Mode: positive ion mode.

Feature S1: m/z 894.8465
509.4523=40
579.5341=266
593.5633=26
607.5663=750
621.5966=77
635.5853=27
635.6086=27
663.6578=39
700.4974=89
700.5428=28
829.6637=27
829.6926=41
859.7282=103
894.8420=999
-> triacylglycerol; TG 53:0; C56H108O6; [M+NH4]+. tR 670 s.
Peaks: 579.5341 C37H71O4+; 607.5663 C39H75O4+; 894.8420 C56H112NO6+ (precursor)

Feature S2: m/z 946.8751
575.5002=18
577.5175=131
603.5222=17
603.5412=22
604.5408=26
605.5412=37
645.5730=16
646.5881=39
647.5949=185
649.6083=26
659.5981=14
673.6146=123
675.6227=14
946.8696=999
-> [M+NH4]+ of TG 57:2, C60H112O6 (rule-based lipid annotation). tR 665 s.
Peaks: 577.5175 C37H69O4+; 604.5408 C39H72O4+•; 605.5412 C38H71NO4+•; 646.5881 C42H78O4+•; 647.5949 C42H79O4+; 659.5981 C43H79O4+; 673.6146 C44H81O4+; 946.8696 C60H116NO6+ (precursor)

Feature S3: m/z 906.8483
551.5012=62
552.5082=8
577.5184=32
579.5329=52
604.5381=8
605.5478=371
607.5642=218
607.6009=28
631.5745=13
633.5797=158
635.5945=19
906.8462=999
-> triacylglycerol; TG 54:1; C57H108O6; [M+NH4]+. tR 664 s.
Peaks: 551.5012 C35H67O4+; 577.5184 C37H69O4+; 579.5329 C37H71O4+; 605.5478 C39H73O4+; 607.5642 C39H75O4+; 607.6009 C40H79O3+; 633.5797 C41H77O4+; 635.5945 C41H79O4+; 906.8462 C57H112NO6+ (precursor)

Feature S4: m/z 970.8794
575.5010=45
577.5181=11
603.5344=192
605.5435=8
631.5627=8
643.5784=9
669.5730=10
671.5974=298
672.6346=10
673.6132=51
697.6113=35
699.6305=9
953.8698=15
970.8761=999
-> triacylglycerol; TG 59:4; C62H112O6; [M+NH4]+. tR 677 s.
Peaks: 575.5010 C37H67O4+; 603.5344 C39H71O4+; 671.5974 C44H79O4+; 673.6132 C44H81O4+; 697.6113 C46H81O4+; 970.8761 C62H116NO6+ (precursor)

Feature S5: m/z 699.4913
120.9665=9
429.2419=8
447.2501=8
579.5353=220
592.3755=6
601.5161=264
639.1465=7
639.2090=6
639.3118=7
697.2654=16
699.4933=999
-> C37H73NaO8P+; most likely C37H73O8P as [M+Na]+. No structure assigned. Class: Glycerophospholipids. Estimated probability 0.99. tR 695 s.
Peaks: 579.5353 C35H72NaO4+; 601.5161 C37H70NaO4+ (loss of H3PO4); 699.4933 C37H73NaO8P+ (precursor)

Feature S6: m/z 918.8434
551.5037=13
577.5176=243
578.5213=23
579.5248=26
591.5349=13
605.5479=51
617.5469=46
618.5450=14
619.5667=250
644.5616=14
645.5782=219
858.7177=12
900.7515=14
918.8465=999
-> Level 3: TG 55:2 | C58H108O6 | [M+NH4]+. tR 662 s.
Peaks: 551.5037 C35H67O4+; 577.5176 C37H69O4+; 591.5349 C38H71O4+; 605.5479 C39H73O4+; 618.5450 C39H72NO4+; 619.5667 C40H75O4+; 918.8465 C58H112NO6+ (precursor)

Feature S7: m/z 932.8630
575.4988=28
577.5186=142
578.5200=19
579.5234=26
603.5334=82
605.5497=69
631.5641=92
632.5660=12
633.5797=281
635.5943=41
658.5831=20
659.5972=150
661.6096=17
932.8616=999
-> Lipid: TG 56:2 (C59H110O6, [M+NH4]+). tR 664 s.
Peaks: 577.5186 C37H69O4+; 603.5334 C39H71O4+; 605.5497 C39H73O4+; 631.5641 C41H75O4+; 633.5797 C41H77O4+; 659.5972 C43H79O4+; 932.8616 C59H114NO6+ (precursor)

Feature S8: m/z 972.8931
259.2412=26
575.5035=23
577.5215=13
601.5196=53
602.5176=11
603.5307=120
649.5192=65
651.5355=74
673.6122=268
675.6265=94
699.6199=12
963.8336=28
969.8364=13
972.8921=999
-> Level 3: TG 59:3 | C62H114O6 | [M+NH4]+. tR 666 s.
Peaks: 259.2412 C19H31+; 575.5035 C37H67O4+; 577.5215 C37H69O4+; 601.5196 C39H69O4+; 602.5176 C38H68NO4+; 673.6122 C44H81O4+; 675.6265 C44H83O4+; 972.8921 C62H118NO6+ (precursor)

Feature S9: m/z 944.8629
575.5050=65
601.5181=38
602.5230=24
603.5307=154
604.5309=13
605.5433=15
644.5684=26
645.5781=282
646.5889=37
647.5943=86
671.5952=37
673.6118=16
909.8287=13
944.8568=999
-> Lipid: TG 57:3 (C60H110O6, [M+NH4]+). Only the total of carbons and double bonds is known. tR 653 s.
Peaks: 575.5050 C37H67O4+; 601.5181 C39H69O4+; 604.5309 C38H70NO4+; 646.5889 C42H78O4+•; 671.5952 C44H79O4+; 673.6118 C44H81O4+; 909.8287 C60H109O5+ (loss of H2O + NH3); 944.8568 C60H114NO6+ (precursor)

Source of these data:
Species named by the depositors: Homo sapiens/Rattus norvegicus
Method: QTOF positive mode
Study: Metabolomics Workbench ST000661 - GNPS - CHOICE clinical weight loss study
Tags: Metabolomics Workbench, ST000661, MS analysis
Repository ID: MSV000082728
